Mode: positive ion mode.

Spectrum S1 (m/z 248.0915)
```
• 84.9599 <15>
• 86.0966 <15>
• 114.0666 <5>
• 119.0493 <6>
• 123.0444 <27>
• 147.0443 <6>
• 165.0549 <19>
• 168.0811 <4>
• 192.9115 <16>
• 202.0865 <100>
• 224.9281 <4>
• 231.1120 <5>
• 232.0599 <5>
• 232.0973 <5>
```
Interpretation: Likely formula C13H13NO4 ([M+H]+, ion C13H14NO4+). (p = 0.90). Retention time: 66 s.
Peak formulas, by exact mass: 119.0493 C8H7O+ | 123.0444 C7H7O2+ | 147.0443 C9H7O2+ | 165.0549 C9H9O3+ (C4H5NO lost) | 168.0811 C12H10N+ (CH4O4 lost) | 202.0865 C12H12NO2+ (CH2O2 lost) | 232.0599 C12H10NO4+ (CH4 lost)
Candidates for C13H13NO4 [M+H]+, with the chance of each: 2-(but-2-ynoylamino)-3-(4-hydroxyphenyl)propanoic acid, CC#CC(=O)NC(Cc1ccc(O)cc1)C(=O)O, p=0.38 | other, p=0.62

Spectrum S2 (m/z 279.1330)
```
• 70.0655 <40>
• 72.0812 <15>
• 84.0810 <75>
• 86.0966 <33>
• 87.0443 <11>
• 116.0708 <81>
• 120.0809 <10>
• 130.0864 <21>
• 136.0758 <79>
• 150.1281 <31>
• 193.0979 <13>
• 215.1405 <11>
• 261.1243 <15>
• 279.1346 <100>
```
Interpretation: Likely formula C14H18N2O4 ([M+H]+, ion C14H19N2O4+). (p = 0.92). Retention time: 36 s.
Peak formulas, by exact mass: 70.0655 C4H8N+ | 72.0812 C4H10N+ | 84.0810 C5H10N+ | 86.0966 C5H12N+ | 87.0443 C4H7O2+ | 116.0708 C5H10NO2+ | 120.0809 C8H10N+ | 130.0864 C6H12NO2+ | 136.0758 C8H10NO+ | 150.1281 C10H16N+ | 193.0979 C10H13N2O2+ (C4H6O2 lost) | 261.1243 C14H17N2O3+ (H2O lost) | 279.1346 precursor
Candidates for C14H18N2O4 [M+H]+, with the chance of each: tyrosyl-proline, NC(Cc1ccc(O)cc1)C(=O)N1CCCC1C(=O)O, p=0.10 | other, p=0.90

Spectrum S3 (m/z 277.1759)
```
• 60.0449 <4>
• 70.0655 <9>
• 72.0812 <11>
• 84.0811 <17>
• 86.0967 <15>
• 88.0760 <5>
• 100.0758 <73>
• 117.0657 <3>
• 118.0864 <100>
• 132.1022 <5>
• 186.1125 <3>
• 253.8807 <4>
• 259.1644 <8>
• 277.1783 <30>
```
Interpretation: Likely formula C12H24N2O5 ([M+H]+, ion C12H25N2O5+). Class: Carboxylic acids and derivatives. (p = 0.97). Retention time: 42 s.
Peak formulas, by exact mass: 70.0655 C4H8N+ | 72.0812 C4H10N+ | 84.0811 C5H10N+ | 86.0967 C5H12N+ | 88.0760 C4H10NO+ | 100.0758 C5H10NO+ | 118.0864 C5H12NO2+ | 132.1022 C6H14NO2+ | 259.1644 C12H23N2O4+ (H2O lost) | 277.1783 precursor

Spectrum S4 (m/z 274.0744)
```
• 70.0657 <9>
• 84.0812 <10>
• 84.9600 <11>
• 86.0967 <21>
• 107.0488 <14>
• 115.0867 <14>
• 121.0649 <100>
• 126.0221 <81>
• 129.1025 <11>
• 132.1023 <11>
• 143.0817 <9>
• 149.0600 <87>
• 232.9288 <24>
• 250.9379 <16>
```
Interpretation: Likely formula C11H15NO5S ([M+H]+, ion C11H16NO5S+). Class: Fatty Acyls. (p = 0.99). Retention time: 47 s.
Peak formulas, by exact mass: 70.0657 C4H8N+ | 84.0812 C5H10N+ | 86.0967 C5H12N+ | 107.0488 C7H7O+ | 121.0649 C8H9O+ | 126.0221 C2H8NO3S+ | 149.0600 C9H9O2+
Candidates for C11H15NO5S [M+H]+, with the chance of each: O=C(CCc1cccc(O)c1)NCCS(=O)(=O)O (in silico), p=0.19 | other, p=0.81

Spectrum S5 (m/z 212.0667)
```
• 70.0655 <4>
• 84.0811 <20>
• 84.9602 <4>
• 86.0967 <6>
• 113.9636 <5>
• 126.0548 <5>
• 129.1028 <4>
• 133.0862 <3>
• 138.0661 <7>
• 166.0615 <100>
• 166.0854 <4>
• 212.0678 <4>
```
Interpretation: Ion formula C8H10N3O4+; adduct and structure open. (p = 0.94). Retention time: 61 s.
Peak formulas, by exact mass: 70.0655 C4H8N+ | 84.0811 C5H10N+ | 126.0548 C6H8NO2+ (C2H2N2O2 lost) | 138.0661 C6H8N3O+ (C2H2O3 lost) | 166.0615 C7H8N3O2+ (CH2O2 lost) | 212.0678 precursor

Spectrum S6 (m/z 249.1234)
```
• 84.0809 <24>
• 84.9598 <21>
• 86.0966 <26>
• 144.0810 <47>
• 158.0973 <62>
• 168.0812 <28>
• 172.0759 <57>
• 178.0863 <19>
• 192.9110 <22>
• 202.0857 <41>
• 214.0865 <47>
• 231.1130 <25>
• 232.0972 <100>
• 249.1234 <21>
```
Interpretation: Likely formula C13H16N2O3 ([M+H]+, ion C13H17N2O3+). (p = 0.76). Retention time: 61 s.
Peak formulas, by exact mass: 84.0809 C5H10N+ | 86.0966 C5H12N+ | 144.0810 C10H10N+ | 158.0973 C11H12N+ (C2H5NO3 lost) | 168.0812 C12H10N+ (CH7NO3 lost) | 172.0759 C11H10NO+ (C2H7NO2 lost) | 178.0863 C10H12NO2+ (C3H5NO lost) | 202.0857 C12H12NO2+ (CH5NO lost) | 214.0865 C13H12NO2+ (H2O + NH3 lost) | 231.1130 C13H15N2O2+ (H2O lost) | 232.0972 C13H14NO3+ (NH3 lost) | 249.1234 precursor
Candidates for C13H16N2O3 [M+H]+, with the chance of each: 2-amino-3-[2-(2-hydroxyethyl)-1H-indol-3-yl]propanoic acid, NC(Cc1c(CCO)[nH]c2ccccc12)C(=O)O, p=0.19 | NC(CC12OCCC1Nc1ccccc12)C(=O)O, p=0.03 | NC(CC12CCOC1Nc1ccccc12)C(=O)O, p=0.03 | other, p=0.75

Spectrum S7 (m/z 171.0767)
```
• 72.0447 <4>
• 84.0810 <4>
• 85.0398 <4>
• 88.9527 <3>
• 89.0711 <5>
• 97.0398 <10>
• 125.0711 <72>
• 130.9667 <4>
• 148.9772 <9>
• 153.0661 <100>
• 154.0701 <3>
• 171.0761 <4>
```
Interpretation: Likely formula C7H10N2O3 ([M+H]+, ion C7H11N2O3+). (p = 0.92). Retention time: 28 s.
Peak formulas, by exact mass: 72.0447 C3H6NO+ (C4H5NO2 lost) | 85.0398 C3H5N2O+ (C4H6O2 lost) | 89.0711 C3H9N2O+ (C4H2O2 lost) | 97.0398 C4H5N2O+ (C3H6O2 lost) | 125.0711 C6H9N2O+ (CH2O2 lost) | 153.0661 C7H9N2O2+ (H2O lost) | 171.0761 precursor
Candidates for C7H10N2O3 [M+H]+, with the chance of each: 4-(2-oxo-1H-imidazol-3-yl)butanoic acid, O=C(O)CCCn1cc[nH]c1=O, p=0.22 | other, p=0.78

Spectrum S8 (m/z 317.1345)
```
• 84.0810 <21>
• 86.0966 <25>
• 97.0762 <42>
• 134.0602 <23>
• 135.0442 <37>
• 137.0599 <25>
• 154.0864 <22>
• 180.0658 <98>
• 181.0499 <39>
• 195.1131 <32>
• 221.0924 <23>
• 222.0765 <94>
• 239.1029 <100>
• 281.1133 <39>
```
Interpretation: Likely formula C13H20N2O7 ([M+H]+, ion C13H21N2O7+). (p = 0.93). Retention time: 25 s.
Peak formulas, by exact mass: 84.0810 C5H10N+ | 86.0966 C5H12N+ | 97.0762 C5H9N2+ | 134.0602 C8H8NO+ | 135.0442 C8H7O2+ | 137.0599 C8H9O2+ | 154.0864 C8H12NO2+ | 180.0658 C9H10NO3+ | 181.0499 C9H9O4+ | 195.1131 C10H15N2O2+ | 221.0924 C11H13N2O3+ (C2H8O4 lost) | 222.0765 C11H12NO4+ (C2H9NO3 lost) | 239.1029 C11H15N2O4+ (C2H6O3 lost) | 281.1133 C13H17N2O5+ (2 H2O lost)
Candidates, with the chance of each: 5,7-Di-N-acetyl-legionaminic acid, CC(=O)NC(C(C)O)C1OC(O)(C(=O)O)CC(O)C1NC(C)=O as [M+H-H2O]+, p=0.13 | CC(=O)NC(C(C)O)C1OC(C(=O)O)=CC(O)C1NC(C)=O as [M+H]+ (in silico), p=0.10 | other, p=0.77

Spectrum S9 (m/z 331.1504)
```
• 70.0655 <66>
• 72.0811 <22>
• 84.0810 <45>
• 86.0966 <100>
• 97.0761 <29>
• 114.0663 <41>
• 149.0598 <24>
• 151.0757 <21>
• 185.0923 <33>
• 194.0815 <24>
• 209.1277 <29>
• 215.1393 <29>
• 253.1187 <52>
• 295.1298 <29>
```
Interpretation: Best ion formula, uncertain: C14H23N2O7+. (p = 0.70). Retention time: 35 s.
Peak formulas, by exact mass: 70.0655 C4H8N+ | 72.0811 C4H10N+ | 84.0810 C5H10N+ | 86.0966 C5H12N+ | 97.0761 C5H9N2+ | 149.0598 C9H9O2+ | 151.0757 C9H11O2+ | 185.0923 C8H13N2O3+ | 194.0815 C10H12NO3+ | 209.1277 C11H17N2O2+ | 215.1393 C10H19N2O3+ | 253.1187 C12H17N2O4+ (C2H6O3 lost) | 295.1298 C14H19N2O5+ (2 H2O lost)

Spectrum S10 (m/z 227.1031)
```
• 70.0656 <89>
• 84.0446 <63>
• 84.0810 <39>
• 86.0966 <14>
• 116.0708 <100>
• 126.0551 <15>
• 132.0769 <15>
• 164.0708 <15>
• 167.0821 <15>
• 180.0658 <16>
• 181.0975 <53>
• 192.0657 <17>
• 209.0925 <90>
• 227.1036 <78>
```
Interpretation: Level 3: C10H14N2O4 | [M+H]+ | PyroGlu-Pro or isomer | O=C1CCC(C(=O)N2CCCC2C(=O)O)N1. Retention time: 29 s.
Peak formulas, by exact mass: 70.0656 C4H8N+ | 84.0446 C4H6NO+ | 84.0810 C5H10N+ | 86.0966 C5H12N+ | 116.0708 C5H10NO2+ | 181.0975 C9H13N2O2+ (CH2O2 lost) | 209.0925 C10H13N2O3+ (H2O lost) | 227.1036 precursor

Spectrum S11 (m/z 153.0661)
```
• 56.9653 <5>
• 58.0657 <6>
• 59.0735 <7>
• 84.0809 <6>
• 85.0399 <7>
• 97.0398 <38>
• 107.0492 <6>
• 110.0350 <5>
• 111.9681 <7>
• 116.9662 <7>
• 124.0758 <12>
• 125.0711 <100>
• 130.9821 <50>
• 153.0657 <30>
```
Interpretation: Ion formula C7H9N2O2+; adduct and structure open. (p = 1.00). Retention time: 29 s.
Peak formulas, by exact mass: 85.0399 C3H5N2O+ (C4H4O lost) | 97.0398 C4H5N2O+ (C3H4O lost) | 125.0711 C6H9N2O+ (CO lost) | 153.0657 precursor
Candidates for C7H10N2O3 [M+H-H2O]+, with the chance of each: 4-(2-oxo-1H-imidazol-3-yl)butanoic acid, O=C(O)CCCn1cc[nH]c1=O, p=0.17 | other, p=0.83

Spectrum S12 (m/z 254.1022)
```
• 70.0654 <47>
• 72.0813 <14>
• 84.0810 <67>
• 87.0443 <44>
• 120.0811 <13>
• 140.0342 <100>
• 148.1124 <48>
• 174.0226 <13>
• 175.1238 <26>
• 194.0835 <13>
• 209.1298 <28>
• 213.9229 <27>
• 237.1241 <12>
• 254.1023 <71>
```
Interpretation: Likely formula C12H15NO5 ([M+H]+, ion C12H16NO5+). (p = 0.93). Retention time: 39 s.
Peak formulas, by exact mass: 70.0654 C4H8N+ | 72.0813 C4H10N+ | 84.0810 C5H10N+ | 87.0443 C4H7O2+ | 120.0811 C8H10N+ | 140.0342 C6H6NO3+ | 148.1124 C10H14N+ | 254.1023 precursor
